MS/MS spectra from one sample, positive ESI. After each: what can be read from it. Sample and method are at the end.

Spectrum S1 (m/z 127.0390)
53.039 Th, 6 <C4H5+ (loss of C2H2O3)>
54.009 Th, 1
55.018 Th, 7 <C3H3O+ (loss of C3H4O2)>
57.034 Th, 2 <C3H5O+ (loss of C3H2O2)>
67.935 Th, 7
69.034 Th, 3 <C4H5O+ (loss of C2H2O2)>
71.049 Th, 9 <C4H7O+ (loss of C2O2)>
76.025 Th, 1
81.034 Th, 10 <C5H5O+ (loss of CH2O2)>
81.070 Th, 2
83.049 Th, 2 <C5H7O+ (loss of CO2)>
84.960 Th, 4
85.963 Th, 3
86.060 Th, 1
99.044 Th, 12 <C5H7O2+ (loss of CO)>
103.956 Th, 2
103.963 Th, 2
109.029 Th, 13 <C6H5O2+ (loss of H2O)>
110.024 Th, 2
116.973 Th, 2
127.039 Th, 100 <C6H7O3+ (precursor)>
Result: The ion is C6H7O3+. Likely class: Pyrans. (p = 1.00). RT 0.8 min.

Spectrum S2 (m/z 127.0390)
53.039 Th, 6 <C4H5+ (loss of C2H2O3)>
55.018 Th, 5 <C3H3O+ (loss of C3H4O2)>
56.965 Th, 2
67.935 Th, 5
69.034 Th, 3 <C4H5O+ (loss of C2H2O2)>
71.049 Th, 11 <C4H7O+ (loss of C2O2)>
81.034 Th, 11 <C5H5O+ (loss of CH2O2)>
81.070 Th, 2
84.960 Th, 8
85.963 Th, 4
99.044 Th, 12 <C5H7O2+ (loss of CO)>
103.956 Th, 2
109.029 Th, 15 <C6H5O2+ (loss of H2O)>
109.064 Th, 1
110.024 Th, 3
127.039 Th, 100 <C6H7O3+ (precursor)>
Result: The ion is C6H7O3+. Likely class: Pyrans. (p = 1.00). RT 1.6 min.

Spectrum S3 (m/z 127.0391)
53.039 Th, 5 <C4H5+ (loss of C2H2O3)>
55.018 Th, 7 <C3H3O+ (loss of C3H4O2)>
57.034 Th, 2 <C3H5O+ (loss of C3H2O2)>
67.935 Th, 3
69.034 Th, 2 <C4H5O+ (loss of C2H2O2)>
71.049 Th, 9 <C4H7O+ (loss of C2O2)>
77.103 Th, 1
81.034 Th, 8 <C5H5O+ (loss of CH2O2)>
81.070 Th, 2
83.049 Th, 2 <C5H7O+ (loss of CO2)>
84.960 Th, 8
85.963 Th, 3
99.044 Th, 11 <C5H7O2+ (loss of CO)>
101.974 Th, 1
102.971 Th, 2
109.029 Th, 11 <C6H5O2+ (loss of H2O)>
109.065 Th, 2
127.039 Th, 100 <C6H7O3+ (precursor)>
Result: The ion is C6H7O3+. (p = 1.00). RT 1.9 min.

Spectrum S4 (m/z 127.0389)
53.039 Th, 8 <C4H5+ (loss of C2H2O3)>
53.050 Th, 2
55.018 Th, 10 <C3H3O+ (loss of C3H4O2)>
56.965 Th, 4
57.935 Th, 11
66.902 Th, 3
67.935 Th, 5
69.034 Th, 8 <C4H5O+ (loss of C2H2O2)>
71.049 Th, 13 <C4H7O+ (loss of C2O2)>
81.034 Th, 46 <C5H5O+ (loss of CH2O2)>
81.070 Th, 4
84.960 Th, 20
85.963 Th, 8
95.049 Th, 4
99.044 Th, 10 <C5H7O2+ (loss of CO)>
102.970 Th, 3
109.028 Th, 17 <C6H5O2+ (loss of H2O)>
110.024 Th, 3
112.901 Th, 3
116.972 Th, 9
117.081 Th, 3
118.968 Th, 7
127.039 Th, 100 <C6H7O3+ (precursor)>
Result: The ion is C6H7O3+. (p = 1.00). RT 5.6 min.

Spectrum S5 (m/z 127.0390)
51.022 Th, 1 <C4H3+ (loss of C2H4O3)>
53.039 Th, 4 <C4H5+ (loss of C2H2O3)>
55.018 Th, 7 <C3H3O+ (loss of C3H4O2)>
57.034 Th, 2 <C3H5O+ (loss of C3H2O2)>
57.935 Th, 1
67.935 Th, 11
69.034 Th, 3 <C4H5O+ (loss of C2H2O2)>
71.049 Th, 8 <C4H7O+ (loss of C2O2)>
81.034 Th, 10 <C5H5O+ (loss of CH2O2)>
81.070 Th, 1
84.960 Th, 4
85.028 Th, 2 <C4H5O2+ (loss of C2H2O)>
85.945 Th, 4
85.963 Th, 1
99.044 Th, 11 <C5H7O2+ (loss of CO)>
103.949 Th, 1
103.956 Th, 3
109.028 Th, 11 <C6H5O2+ (loss of H2O)>
110.024 Th, 1
116.972 Th, 2
117.935 Th, 1
118.943 Th, 4
121.967 Th, 2
127.039 Th, 100 <C6H7O3+ (precursor)>
Result: The ion is C6H7O3+. Likely class: Pyrans. (p = 1.00). RT 12.5 min.

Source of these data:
Source given for the study: environmental samples
Mass spectrometer: Q Exactive
Study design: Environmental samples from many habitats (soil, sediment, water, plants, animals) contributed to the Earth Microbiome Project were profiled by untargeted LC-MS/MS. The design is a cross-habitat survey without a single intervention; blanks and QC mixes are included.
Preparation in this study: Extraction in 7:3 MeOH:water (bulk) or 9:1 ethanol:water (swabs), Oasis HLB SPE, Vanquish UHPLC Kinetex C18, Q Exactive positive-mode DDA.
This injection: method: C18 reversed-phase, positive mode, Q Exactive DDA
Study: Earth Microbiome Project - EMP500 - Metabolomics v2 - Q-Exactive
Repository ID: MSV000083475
